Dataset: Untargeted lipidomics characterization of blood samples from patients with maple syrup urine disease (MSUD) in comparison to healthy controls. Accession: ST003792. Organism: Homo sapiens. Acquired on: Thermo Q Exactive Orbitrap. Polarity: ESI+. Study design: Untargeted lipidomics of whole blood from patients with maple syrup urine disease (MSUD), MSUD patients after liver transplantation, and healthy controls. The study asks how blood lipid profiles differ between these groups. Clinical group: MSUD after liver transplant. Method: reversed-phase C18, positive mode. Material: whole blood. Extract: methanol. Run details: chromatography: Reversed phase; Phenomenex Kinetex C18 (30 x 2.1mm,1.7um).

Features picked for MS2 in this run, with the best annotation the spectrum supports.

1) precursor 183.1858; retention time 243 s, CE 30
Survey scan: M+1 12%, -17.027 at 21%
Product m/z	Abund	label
51.035	2.4
54.070	2.3
58.929	2.2
71.086	21.5	C5H11+
84.081	3.6	C5H10N+
86.097	17.5	C5H12N+
95.086	4.1	C7H11+
98.097	13.4	C6H12N+
100.112	8.0	C6H14N+
105.093	2.7
113.108	6.7	C6H13N2+
123.080	9.0
125.915	3.1
127.016	3.1
137.095	3.5
154.159	5.7	C10H20N+
165.139	3.1
183.186	100.0	C11H23N2+ (precursor)
Which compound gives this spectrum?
The ion is C11H23N2+.
Possible structures for C11H22N2 [M+H]+ (probability): 10% N,N'-dipentylmethanediimine, CCCCCN=C=NCCCCC | 90% none of these

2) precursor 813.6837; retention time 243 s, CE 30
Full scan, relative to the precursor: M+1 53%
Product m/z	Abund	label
86.097	7.2	C5H12N+
125.084	6.3
184.074	100.0	C5H15NO4P+
189.019	8.3
239.139	7.6	C12H19N2O3+
313.230	7.7
766.732	8.2
Best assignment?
SM 42:2;O2, C47H93N2O6P, [M+H]+; sphingomyelin by its class-specific fragments. Only the total of carbons and double bonds is known.

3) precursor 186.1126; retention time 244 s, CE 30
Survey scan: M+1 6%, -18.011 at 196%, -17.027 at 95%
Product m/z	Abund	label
60.045	30.1	C2H6NO+
65.887	31.7
89.918	32.7
105.952	45.9
123.081	100.0	C8H11O+
126.092	69.1	C7H12NO+
168.102	96.6	C9H14NO2+
What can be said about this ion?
The ion is C9H16NO3+.

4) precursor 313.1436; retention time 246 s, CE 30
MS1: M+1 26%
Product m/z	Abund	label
60.077	10.3
62.074	10.8
65.996	10.9
91.055	100.0	C7H7+
149.024	25.5	C8H5O3+
Identity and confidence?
[M+H]+ of C19H20O4: Benzyl butyl phthalate, CCCCOC(=O)c1ccccc1C(=O)OCc1ccccc1, or an isomer much like it. Class: Benzene and substituted derivatives.
Possible structures for C19H20O4 [M+H]+ (probability): 90% Benzyl butyl phthalate, CCCCOC(=O)c1ccccc1C(=O)OCc1ccccc1 | 10% none of these

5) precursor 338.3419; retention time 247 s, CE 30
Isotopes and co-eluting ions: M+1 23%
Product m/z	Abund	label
54.059	19.6
57.071	34.9	C4H9+
69.071	26.7	C5H9+
71.086	45.6	C5H11+
71.953	22.2
81.071	25.4	C6H9+
83.086	67.0	C6H11+
97.102	67.6	C7H13+
111.117	48.3	C8H15+
161.860	27.4
321.316	40.3	C22H41O+
338.342	100.0	C22H44NO+ (precursor)
Which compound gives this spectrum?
The ion is C22H44NO+.

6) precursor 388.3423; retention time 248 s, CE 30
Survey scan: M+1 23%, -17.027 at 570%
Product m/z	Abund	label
71.086	26.1	C5H11+
101.060	36.0	C5H9O2+
105.070	19.5	C8H9+
111.045	48.4	C6H7O2+
129.055	100.0	C6H9O3+
147.065	88.5	C6H11O4+
230.066	16.4
331.285	18.2	C19H39O4+
What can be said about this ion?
The ion is C22H46NO4+.

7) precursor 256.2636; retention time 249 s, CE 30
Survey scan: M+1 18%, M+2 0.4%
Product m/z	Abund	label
57.071	6.8	C4H9+
88.076	6.2	C4H10NO+
125.108	4.4
194.009	5.0
256.263	100.0	C16H34NO+ (precursor)
Annotation?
The ion is C16H34NO+.
Possible structures for C16H33NO [M+H]+ (probability): 37% 4-Dodecylmorpholine, CCCCCCCCCCCCN1CCOCC1 | 63% none of these

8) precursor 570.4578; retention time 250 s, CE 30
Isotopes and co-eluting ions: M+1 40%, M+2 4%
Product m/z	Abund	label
51.989	22.0
71.087	26.9	C5H11+
89.061	100.0	C4H9O2+
117.044	26.1
133.086	51.0	C6H13O3+
548.779	30.5
Which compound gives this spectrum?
C29H64NO9+; most likely C29H60O9 as [M+NH4]+. No structure assigned.
Possible structures for C29H60O9 [M+NH4]+ (probability): 16% CCCCCCCCCCCCCOCCOCCOCCOCCOCCOCCOCCOCCO | 3% CCCCCCCCCCCCOCC(C)OCCOCCOCCOCCOCCOCCOCCO | 3% CC(C)CCCCCCCCCCOCCOCCOCCOCCOCCOCCOCCOCCO | 78% none of these
